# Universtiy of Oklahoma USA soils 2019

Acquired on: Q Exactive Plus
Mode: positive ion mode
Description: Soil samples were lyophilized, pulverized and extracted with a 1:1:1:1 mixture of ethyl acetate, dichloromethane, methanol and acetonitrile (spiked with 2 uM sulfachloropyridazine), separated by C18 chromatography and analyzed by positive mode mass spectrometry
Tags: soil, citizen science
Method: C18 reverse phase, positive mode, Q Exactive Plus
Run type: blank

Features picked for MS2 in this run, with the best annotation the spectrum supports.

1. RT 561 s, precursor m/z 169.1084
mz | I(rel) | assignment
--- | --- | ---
59.0611 | 53.3 | C2H7N2+ loss of C5H6N2O
67.0548 | 16.7 | C5H7+ loss of C2H6N4O
70.0657 | 18.7 | C4H8N+ loss of C3H5N3O
73.0374 | 9.8 | 
81.0703 | 18.8 | 
84.0559 | 15.1 | C3H6N3+ loss of C4H7NO
84.0812 | 15.9 | C5H10N+ loss of C2H3N3O
85.0766 | 49.4 | C4H9N2+ loss of C3H4N2O
110.0717 | 55.1 | C5H8N3+ loss of C2H5NO
111.0918 | 100.0 | C6H11N2+ loss of CH2N2O
127.0618 | 25.1 | C4H7N4O+ loss of C3H6
128.1185 | 17.1 | 
169.1083 | 19.2 | precursor
Identity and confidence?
Composition C7H13N4O+; not identified further.

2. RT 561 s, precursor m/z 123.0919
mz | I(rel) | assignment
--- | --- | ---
54.0346 | 0.8 | C3H4N+ loss of C4H7N
68.0501 | 0.8 | C4H6N+ loss of C3H5N
79.0546 | 0.6 | C6H7+ loss of CH4N2
80.0499 | 5.1 | C5H6N+ loss of C2H5N
81.0452 | 2.0 | C4H5N2+ loss of C3H6
81.0706 | 0.5 | C6H9+ loss of CH2N2
82.0530 | 12.8 | 
82.0655 | 6.4 | C5H8N+ loss of C2H3N
83.0609 | 0.6 | C4H7N2+ loss of C3H4
95.0494 | 2.4 | 
95.0606 | 1.8 | C5H7N2+ loss of C2H4
96.0641 | 0.6 | 
108.0682 | 0.7 | 
123.0916 | 100.0 | precursor
Annotation?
Composition C7H11N2+; not identified further.

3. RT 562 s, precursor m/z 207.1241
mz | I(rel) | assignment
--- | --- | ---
66.0344 | 3.1 | 
73.0653 | 16.6 | C4H9O+ loss of C6H6N4
80.9484 | 5.6 | 
83.0608 | 46.2 | C4H7N2+ loss of C6H8N2O
115.9641 | 96.2 | 
116.9720 | 14.3 | 
124.0869 | 50.1 | C6H10N3+ loss of C4H5NO
125.0704 | 9.8 | C6H9N2O+ loss of C4H6N2
133.9744 | 12.9 | 
148.0869 | 37.0 | C8H10N3+ loss of C2H5NO
149.0712 | 3.2 | 
156.9902 | 22.9 | 
165.1131 | 100.0 | C8H13N4+ loss of C2H2O
165.9908 | 5.6 | 
166.0972 | 20.5 | C8H12N3O+ loss of C2H3N
184.0009 | 10.2 | 
190.0972 | 11.7 | C10H12N3O+ loss of NH3
207.1232 | 52.1 | precursor
Best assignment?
Composition C10H15N4O+; not identified further.
